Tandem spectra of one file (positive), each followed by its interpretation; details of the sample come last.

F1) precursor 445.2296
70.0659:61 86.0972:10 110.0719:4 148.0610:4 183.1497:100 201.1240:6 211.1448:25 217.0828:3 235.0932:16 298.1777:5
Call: C19H33N4O8+; most likely C19H32N4O8 as [M+H]+. No structure assigned. Likely class: Polypeptides. Observed at 5.7 min.
Peak assignments: 298.1777 C14H24N3O4+ | 235.0932 C8H15N2O6+ | 211.1448 C11H19N2O2+ | 201.1240 C9H17N2O3+ | 183.1497 C10H19N2O+ | 148.0610 C5H10NO4+ | 110.0719 C5H8N3+ | 86.0972 C5H12N+ | 70.0659 C4H8N+

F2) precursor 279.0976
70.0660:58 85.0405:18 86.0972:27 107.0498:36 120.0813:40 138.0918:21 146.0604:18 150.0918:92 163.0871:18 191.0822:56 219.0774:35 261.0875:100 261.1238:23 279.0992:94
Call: C13H15N2O5+; most likely C13H14N2O5 as [M+H]+. No structure assigned. Observed at 5.7 min.
Peak assignments: 279.0992 C13H15N2O5+ (precursor) | 261.0875 C13H13N2O4+ | 219.0774 C11H11N2O3+ | 191.0822 C10H11N2O2+ | 163.0871 C9H11N2O+ | 150.0918 C9H12NO+ | 146.0604 C9H8NO+ | 138.0918 C8H12NO+ | 120.0813 C8H10N+ | 107.0498 C7H7O+ | 85.0405 C3H5N2O+ | 70.0660 C4H8N+
Ranked candidates for C13H14N2O5 [M+H]+: 0.12 O=C(O)CC1NC(=O)C(Cc2ccc(O)cc2)NC1=O (in silico) | 0.88 not listed

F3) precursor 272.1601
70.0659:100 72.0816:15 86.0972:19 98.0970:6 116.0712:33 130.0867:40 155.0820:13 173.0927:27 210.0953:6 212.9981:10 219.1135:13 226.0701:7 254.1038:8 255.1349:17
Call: C12H22N3O4+; most likely C12H21N3O4 as [M+H]+. No structure assigned. Observed at 5.7 min.
Peak assignments: 255.1349 C12H19N2O4+ | 219.1135 C12H15N2O2+ | 173.0927 C7H13N2O3+ | 155.0820 C7H11N2O2+ | 130.0867 C6H12NO2+ | 116.0712 C5H10NO2+ | 98.0970 C6H12N+ | 86.0972 C5H12N+ | 72.0816 C4H10N+ | 70.0659 C4H8N+

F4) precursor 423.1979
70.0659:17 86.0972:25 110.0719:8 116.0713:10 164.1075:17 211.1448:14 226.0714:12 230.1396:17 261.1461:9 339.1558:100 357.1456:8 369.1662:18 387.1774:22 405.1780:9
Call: C17H31N2O10+; most likely C17H30N2O10 as [M+H]+. No structure assigned. Likely class: Carboxylic acids and derivatives. Observed at 5.7 min.
Peak assignments: 387.1774 C17H27N2O8+ | 369.1662 C17H25N2O7+ | 339.1558 C16H23N2O6+ | 261.1461 C11H21N2O5+ | 230.1396 C11H20NO4+ | 226.0714 C10H12NO5+ | 211.1448 C11H19N2O2+ | 164.1075 C10H14NO+ | 116.0713 C5H10NO2+ | 86.0972 C5H12N+ | 70.0659 C4H8N+
Ranked candidates for C17H30N2O10 [M+H]+: 0.14 CC(C)CC(NCC(=O)C(O)C(O)C(O)CO)C(=O)NC(CCC(=O)O)C(=O)O (in silico) | 0.05 N-Fructosyl isoleucylglutamate, CCC(C)C(NCC1(O)OCC(O)C(O)C1O)C(=O)NC(CCC(=O)O)C(=O)O | 0.03 CCC(C)C(NCC(=O)C(O)C(O)C(O)CO)C(=O)NC(CCC(=O)O)C(=O)O (in silico) | 0.78 not listed

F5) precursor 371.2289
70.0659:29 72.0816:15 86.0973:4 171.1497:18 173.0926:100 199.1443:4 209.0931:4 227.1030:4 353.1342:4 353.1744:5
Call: C17H31N4O5+; most likely C17H30N4O5 as [M+H]+. No structure assigned. Observed at 5.7 min.
Peak assignments: 173.0926 C7H13N2O3+ | 171.1497 C9H19N2O+ | 72.0816 C4H10N+ | 70.0659 C4H8N+

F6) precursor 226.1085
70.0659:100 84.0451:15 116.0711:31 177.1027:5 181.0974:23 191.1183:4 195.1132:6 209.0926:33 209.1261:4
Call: The ion is C11H16NO4+. Likely class: Carboxylic acids and derivatives. Observed at 5.7 min.
Peak assignments: 116.0711 C5H10NO2+ | 84.0451 C4H6NO+ | 70.0659 C4H8N+

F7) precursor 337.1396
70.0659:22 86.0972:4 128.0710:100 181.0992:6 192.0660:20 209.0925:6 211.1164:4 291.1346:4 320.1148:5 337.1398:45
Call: The ion is C16H21N2O6+. Likely class: Carboxylic acids and derivatives. Observed at 5.8 min.
Peak assignments: 337.1398 C16H21N2O6+ (precursor) | 320.1148 C16H18NO6+ | 291.1346 C15H19N2O4+ | 209.0925 C10H13N2O3+ | 192.0660 C10H10NO3+ | 128.0710 C6H10NO2+ | 86.0972 C5H12N+ | 70.0659 C4H8N+

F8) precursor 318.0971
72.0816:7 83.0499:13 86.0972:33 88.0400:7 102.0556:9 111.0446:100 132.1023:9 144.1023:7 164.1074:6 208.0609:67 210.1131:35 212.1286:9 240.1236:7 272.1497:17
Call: Ion C16H16NO6+; neutral C16H15NO6, RDBE 10; structure open. Observed at 5.8 min.
Peak assignments: 208.0609 C10H10NO4+ | 111.0446 C6H7O2+ | 102.0556 C4H8NO2+ | 88.0400 C3H6NO2+ | 83.0499 C5H7O+ | 72.0816 C4H10N+

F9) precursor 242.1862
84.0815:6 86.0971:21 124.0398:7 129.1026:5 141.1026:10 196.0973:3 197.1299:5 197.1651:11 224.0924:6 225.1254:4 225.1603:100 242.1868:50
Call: Tentative composition C12H24N3O2+. Observed at 5.8 min.
Peak assignments: 242.1868 C12H24N3O2+ (precursor) | 225.1603 C12H21N2O2+ | 197.1651 C11H21N2O+ | 197.1299 C10H17N2O2+ | 141.1026 C7H13N2O+ | 129.1026 C6H13N2O+ | 124.0398 C6H6NO2+ | 86.0971 C5H12N+ | 84.0815 C5H10N+

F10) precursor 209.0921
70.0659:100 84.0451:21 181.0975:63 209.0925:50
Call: The ion is C10H13N2O3+. Likely class: Carboxylic acids and derivatives. Observed at 5.8 min.
Peak assignments: 209.0925 C10H13N2O3+ (precursor) | 181.0975 C9H13N2O2+ | 84.0451 C4H6NO+ | 70.0659 C4H8N+
Ranked candidates: 0.21 1,7-diazatricyclo[7.3.0.03,7]dodecane-2,6,8-trione, O=C1C2CCC(=O)N2C(=O)C2CCCN12 as [M+H]+ | 0.10 Cyclo(Pro-Glu), O=C(O)CCC1NC(=O)C2CCCN2C1=O as [M+H-H2O]+ | 0.06 PyroGlu-Pro, O=C1CCC(C(=O)N2CCCC2C(=O)O)N1 as [M+H-H2O]+ | 0.63 not listed

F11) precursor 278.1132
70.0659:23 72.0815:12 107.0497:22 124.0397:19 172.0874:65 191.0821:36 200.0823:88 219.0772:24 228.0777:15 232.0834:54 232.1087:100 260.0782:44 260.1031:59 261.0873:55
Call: C13H16N3O4+; most likely C13H15N3O4 as [M+H]+. No structure assigned. Observed at 5.8 min.
Peak assignments: 261.0873 C13H13N2O4+ | 232.1087 C12H14N3O2+ | 228.0777 C12H10N3O2+ | 219.0772 C11H11N2O3+ | 200.0823 C11H10N3O+ | 191.0821 C10H11N2O2+ | 172.0874 C10H10N3+ | 124.0397 C6H6NO2+ | 107.0497 C7H7O+ | 72.0815 C4H10N+ | 70.0659 C4H8N+

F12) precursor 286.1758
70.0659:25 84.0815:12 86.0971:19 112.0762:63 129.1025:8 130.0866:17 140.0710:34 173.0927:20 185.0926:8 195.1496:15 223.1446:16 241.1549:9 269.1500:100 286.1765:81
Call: The ion is C13H24N3O4+. Observed at 5.8 min.
Peak assignments: 286.1765 C13H24N3O4+ (precursor) | 269.1500 C13H21N2O4+ | 241.1549 C12H21N2O3+ | 223.1446 C12H19N2O2+ | 195.1496 C11H19N2O+ | 185.0926 C8H13N2O3+ | 173.0927 C7H13N2O3+ | 140.0710 C7H10NO2+ | 130.0866 C6H12NO2+ | 129.1025 C6H13N2O+ | 112.0762 C6H10NO+ | 86.0971 C5H12N+ | 84.0815 C5H10N+ | 70.0659 C4H8N+

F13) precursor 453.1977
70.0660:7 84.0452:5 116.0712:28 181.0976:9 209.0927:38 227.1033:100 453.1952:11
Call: The ion is C20H29N4O8+. Observed at 5.8 min.
Peak assignments: 453.1952 C20H29N4O8+ (precursor) | 227.1033 C10H15N2O4+ | 209.0927 C10H13N2O3+ | 181.0976 C9H13N2O2+ | 116.0712 C5H10NO2+ | 84.0452 C4H6NO+ | 70.0660 C4H8N+

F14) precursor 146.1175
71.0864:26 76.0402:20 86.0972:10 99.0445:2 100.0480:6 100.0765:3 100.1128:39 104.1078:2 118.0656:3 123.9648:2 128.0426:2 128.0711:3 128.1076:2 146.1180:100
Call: The ion is C7H16NO2+. Likely class: Carboxylic acids and derivatives. Observed at 5.8 min.
Peak assignments: 146.1180 C7H16NO2+ (precursor) | 128.1076 C7H14NO+ | 104.1078 C5H14NO+ | 100.1128 C6H14N+ | 100.0765 C5H10NO+ | 86.0972 C5H12N+ | 76.0402 C2H6NO2+ | 71.0864 C5H11+

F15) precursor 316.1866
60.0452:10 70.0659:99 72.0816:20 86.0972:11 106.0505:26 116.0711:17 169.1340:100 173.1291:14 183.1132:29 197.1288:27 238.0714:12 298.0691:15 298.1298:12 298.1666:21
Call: C14H26N3O5+; most likely C14H25N3O5 as [M+H]+. No structure assigned. Observed at 5.8 min.
Peak assignments: 197.1288 C10H17N2O2+ | 183.1132 C9H15N2O2+ | 173.1291 C8H17N2O2+ | 169.1340 C9H17N2O+ | 116.0711 C5H10NO2+ | 106.0505 C3H8NO3+ | 86.0972 C5H12N+ | 72.0816 C4H10N+ | 70.0659 C4H8N+ | 60.0452 C2H6NO+

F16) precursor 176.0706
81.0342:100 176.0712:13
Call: The ion is C10H10NO2+. Observed at 5.8 min.
Peak assignments: 176.0712 C10H10NO2+ (precursor) | 81.0342 C5H5O+

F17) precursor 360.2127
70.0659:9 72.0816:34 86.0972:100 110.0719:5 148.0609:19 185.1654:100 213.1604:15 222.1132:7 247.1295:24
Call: C16H30N3O6+; most likely C16H29N3O6 as [M+H]+. No structure assigned. Likely class: Polypeptides. Observed at 5.8 min.
Peak assignments: 247.1295 C10H19N2O5+ | 213.1604 C11H21N2O2+ | 185.1654 C10H21N2O+ | 148.0609 C5H10NO4+ | 110.0719 C5H8N3+ | 86.0972 C5H12N+ | 72.0816 C4H10N+ | 70.0659 C4H8N+
Ranked candidates for C16H29N3O6 [M+H]+: 0.48 Ile-Val-Glu, CCC(C)C(N)C(=O)NC(C(=O)NC(CCC(=O)O)C(=O)O)C(C)C | 0.06 Leu-Val-Glu, CC(C)CC(N)C(=O)NC(C(=O)NC(CCC(=O)O)C(=O)O)C(C)C | 0.04 Val-Ile-Glu, CCC(C)C(NC(=O)C(N)C(C)C)C(=O)NC(CCC(=O)O)C(=O)O | 0.42 not listed

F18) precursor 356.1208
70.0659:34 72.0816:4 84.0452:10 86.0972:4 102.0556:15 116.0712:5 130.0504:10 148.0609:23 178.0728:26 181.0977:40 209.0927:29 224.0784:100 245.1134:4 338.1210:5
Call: C13H18N5O7+; most likely C13H17N5O7 as [M+H]+. No structure assigned. Observed at 5.8 min.
Peak assignments: 224.0784 C8H10N5O3+ | 209.0927 C10H13N2O3+ | 181.0977 C9H13N2O2+ | 178.0728 C7H8N5O+ | 148.0609 C5H10NO4+ | 130.0504 C5H8NO3+ | 116.0712 C5H10NO2+ | 102.0556 C4H8NO2+ | 86.0972 C5H12N+ | 84.0452 C4H6NO+ | 72.0816 C4H10N+ | 70.0659 C4H8N+
Ranked candidates for C13H17N5O7 [M+H]+: 0.10 CC(Nc1nc(O)c2ncn(C3OC(CO)C(O)C3O)c2n1)C(=O)O | 0.90 not listed

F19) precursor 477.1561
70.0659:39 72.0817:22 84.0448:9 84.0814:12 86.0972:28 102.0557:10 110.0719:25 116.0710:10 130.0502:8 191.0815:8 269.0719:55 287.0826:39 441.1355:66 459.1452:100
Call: C18H19F2N10O4+ fits the precursor and fragments; [M+H]+ of C18H18F2N10O4. Structure not assigned. Observed at 5.8 min.
Peak assignments: 459.1452 C18H17F2N10O3+ | 441.1355 C18H15F2N10O2+ | 287.0826 C8H9F2N8O2+ | 269.0719 C8H7F2N8O+ | 130.0502 C5H8NO3+ | 116.0710 C5H10NO2+ | 110.0719 C5H8N3+ | 102.0557 C4H8NO2+ | 86.0972 C5H12N+ | 84.0814 C5H10N+ | 84.0448 C4H6NO+ | 72.0817 C4H10N+ | 70.0659 C4H8N+

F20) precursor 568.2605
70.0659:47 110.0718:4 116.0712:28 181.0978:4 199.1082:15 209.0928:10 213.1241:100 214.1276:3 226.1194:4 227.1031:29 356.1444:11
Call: C25H38N5O10+; most likely C25H37N5O10 as [M+H]+. No structure assigned. Likely class: Polypeptides. Observed at 5.8 min.
Peak assignments: 227.1031 C10H15N2O4+ | 213.1241 C10H17N2O3+ | 209.0928 C10H13N2O3+ | 199.1082 C9H15N2O3+ | 116.0712 C5H10NO2+ | 110.0718 C5H8N3+ | 70.0659 C4H8N+

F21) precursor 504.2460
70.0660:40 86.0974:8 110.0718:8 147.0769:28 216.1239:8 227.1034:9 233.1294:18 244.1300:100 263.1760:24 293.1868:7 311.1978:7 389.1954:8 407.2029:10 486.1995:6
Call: C24H34N5O7+; most likely C24H33N5O7 as [M+H]+. No structure assigned. Likely class: Polypeptides. Observed at 5.8 min.
Peak assignments: 311.1978 C16H27N2O4+ | 293.1868 C16H25N2O3+ | 263.1760 C15H23N2O2+ | 244.1300 C10H18N3O4+ | 233.1294 C13H17N2O2+ | 227.1034 C10H15N2O4+ | 216.1239 C10H18NO4+ | 147.0769 C5H11N2O3+ | 110.0718 C5H8N3+ | 86.0974 C5H12N+ | 70.0660 C4H8N+
Ranked candidates for C24H33N5O7 [M+H]+: 0.10 NC(=O)CCC(NC(=O)C1CCCN1C(=O)C(Cc1ccc(O)cc1)NC(=O)C1CCCN1)C(=O)O (in silico) | 0.90 not listed

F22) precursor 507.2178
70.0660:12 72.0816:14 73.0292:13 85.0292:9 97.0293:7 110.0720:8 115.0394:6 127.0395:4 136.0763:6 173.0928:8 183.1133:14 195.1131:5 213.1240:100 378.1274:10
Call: C21H35N2O12+; most likely C21H34N2O12 as [M+H]+. No structure assigned. Observed at 5.8 min.
Peak assignments: 213.1240 C10H17N2O3+ | 195.1131 C10H15N2O2+ | 183.1133 C9H15N2O2+ | 173.0928 C7H13N2O3+ | 136.0763 C8H10NO+ | 127.0395 C6H7O3+ | 115.0394 C5H7O3+ | 97.0293 C5H5O2+ | 85.0292 C4H5O2+ | 73.0292 C3H5O2+ | 72.0816 C4H10N+ | 70.0660 C4H8N+

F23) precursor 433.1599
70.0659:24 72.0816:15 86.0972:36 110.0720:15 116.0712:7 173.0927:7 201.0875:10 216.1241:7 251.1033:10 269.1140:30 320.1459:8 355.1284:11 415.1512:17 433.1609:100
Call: C21H25N2O8+ fits the precursor and fragments; [M+H]+ of C21H24N2O8. Structure not assigned. Observed at 5.9 min.
Peak assignments: 433.1609 C21H25N2O8+ (precursor) | 415.1512 C21H23N2O7+ | 355.1284 C16H21NO8+• | 269.1140 C12H17N2O5+ | 251.1033 C12H15N2O4+ | 216.1241 C10H18NO4+ | 201.0875 C8H13N2O4+ | 173.0927 C7H13N2O3+ | 116.0712 C5H10NO2+ | 86.0972 C5H12N+ | 72.0816 C4H10N+ | 70.0659 C4H8N+

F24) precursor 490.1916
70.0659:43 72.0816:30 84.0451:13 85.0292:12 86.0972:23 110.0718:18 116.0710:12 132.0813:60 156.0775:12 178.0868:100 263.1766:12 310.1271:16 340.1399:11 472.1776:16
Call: C21H32NO12+; most likely C21H31NO12 as [M+H]+. No structure assigned. Observed at 5.9 min.
Peak assignments: 340.1399 C16H22NO7+ | 178.0868 C10H12NO2+ | 132.0813 C9H10N+ | 116.0710 C5H10NO2+ | 86.0972 C5H12N+ | 85.0292 C4H5O2+ | 84.0451 C4H6NO+ | 72.0816 C4H10N+ | 70.0659 C4H8N+

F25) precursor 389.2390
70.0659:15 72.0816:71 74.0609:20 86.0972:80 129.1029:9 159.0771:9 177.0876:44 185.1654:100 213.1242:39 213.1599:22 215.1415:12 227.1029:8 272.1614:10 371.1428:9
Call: C17H33N4O6+; most likely C17H32N4O6 as [M+H]+. No structure assigned. Likely class: Polypeptides. Observed at 5.9 min.
Peak assignments: 272.1614 C12H22N3O4+ | 227.1029 C10H15N2O4+ | 213.1599 C11H21N2O2+ | 213.1242 C10H17N2O3+ | 185.1654 C10H21N2O+ | 177.0876 C6H13N2O4+ | 159.0771 C6H11N2O3+ | 129.1029 C6H13N2O+ | 86.0972 C5H12N+ | 74.0609 C3H8NO+ | 72.0816 C4H10N+ | 70.0659 C4H8N+

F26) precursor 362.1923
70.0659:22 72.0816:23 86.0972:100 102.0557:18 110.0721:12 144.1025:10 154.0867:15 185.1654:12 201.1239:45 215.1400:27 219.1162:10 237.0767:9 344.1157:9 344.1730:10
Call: C15H28N3O7+; most likely C15H27N3O7 as [M+H]+. No structure assigned. Observed at 5.9 min.
Peak assignments: 237.0767 C12H13O5+ | 215.1400 C10H19N2O3+ | 201.1239 C9H17N2O3+ | 185.1654 C10H21N2O+ | 154.0867 C8H12NO2+ | 144.1025 C7H14NO2+ | 110.0721 C5H8N3+ | 102.0557 C4H8NO2+ | 86.0972 C5H12N+ | 72.0816 C4H10N+ | 70.0659 C4H8N+

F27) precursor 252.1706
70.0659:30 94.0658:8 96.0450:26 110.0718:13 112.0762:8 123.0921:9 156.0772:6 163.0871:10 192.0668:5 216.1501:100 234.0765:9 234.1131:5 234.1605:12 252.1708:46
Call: C13H22N3O2+ fits the precursor and fragments; [M+H]+ of C13H21N3O2. Structure not assigned. Observed at 5.9 min.
Peak assignments: 252.1708 C13H22N3O2+ (precursor) | 234.1605 C13H20N3O+ | 216.1501 C13H18N3+ | 163.0871 C9H11N2O+ | 156.0772 C6H10N3O2+ | 123.0921 C7H11N2+ | 112.0762 C6H10NO+ | 110.0718 C5H8N3+ | 96.0450 C5H6NO+ | 94.0658 C6H8N+ | 70.0659 C4H8N+

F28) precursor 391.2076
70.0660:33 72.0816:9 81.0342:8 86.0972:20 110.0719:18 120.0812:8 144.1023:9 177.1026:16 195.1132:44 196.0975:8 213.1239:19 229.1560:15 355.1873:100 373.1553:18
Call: C17H31N2O8+; most likely C17H30N2O8 as [M+H]+. No structure assigned. Likely class: Carboxylic acids and derivatives. Observed at 5.9 min.
Peak assignments: 355.1873 C17H27N2O6+ | 229.1560 C11H21N2O3+ | 213.1239 C10H17N2O3+ | 196.0975 C10H14NO3+ | 195.1132 C10H15N2O2+ | 177.1026 C10H13N2O+ | 144.1023 C7H14NO2+ | 120.0812 C8H10N+ | 86.0972 C5H12N+ | 81.0342 C5H5O+ | 72.0816 C4H10N+ | 70.0660 C4H8N+

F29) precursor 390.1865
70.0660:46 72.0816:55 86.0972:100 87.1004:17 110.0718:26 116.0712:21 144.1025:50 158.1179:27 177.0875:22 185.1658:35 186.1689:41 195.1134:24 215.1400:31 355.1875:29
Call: C16H28N3O8+; most likely C16H27N3O8 as [M+H]+. No structure assigned. Observed at 5.9 min.
Peak assignments: 215.1400 C10H19N2O3+ | 195.1134 C10H15N2O2+ | 185.1658 C10H21N2O+ | 177.0875 C6H13N2O4+ | 158.1179 C8H16NO2+ | 144.1025 C7H14NO2+ | 116.0712 C5H10NO2+ | 110.0718 C5H8N3+ | 86.0972 C5H12N+ | 72.0816 C4H10N+ | 70.0660 C4H8N+

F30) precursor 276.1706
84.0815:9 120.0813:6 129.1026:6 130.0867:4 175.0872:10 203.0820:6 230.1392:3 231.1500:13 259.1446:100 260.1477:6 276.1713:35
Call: C15H22N3O2+; most likely C15H21N3O2 as [M+H]+. No structure assigned. Likely class: Carboxylic acids and derivatives. Observed at 5.9 min.
Peak assignments: 276.1713 C15H22N3O2+ (precursor) | 259.1446 C15H19N2O2+ | 231.1500 C14H19N2O+ | 203.0820 C11H11N2O2+ | 175.0872 C10H11N2O+ | 129.1026 C6H13N2O+ | 120.0813 C8H10N+ | 84.0815 C5H10N+
Ranked candidates for C15H21N3O2 [M+H]+: 0.39 3-(4-aminobutyl)-6-benzylpiperazine-2,5-dione, NCCCCC1NC(=O)C(Cc2ccccc2)NC1=O | 0.61 not listed

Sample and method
Source given for the study: cereal vinegar sediment (food)
Mass spectrometer: Q Exactive HF-X
Study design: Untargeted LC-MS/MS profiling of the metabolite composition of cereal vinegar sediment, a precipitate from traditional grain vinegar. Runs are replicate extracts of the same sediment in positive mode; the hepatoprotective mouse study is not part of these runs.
Material: cereal vinegar sediment
Extract: 80% methanol
Method: positive mode, HSS T3, Q Exactive HF-X
Dataset: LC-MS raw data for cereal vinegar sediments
Tags: cereal vinegar sediment, LC-MS
MassIVE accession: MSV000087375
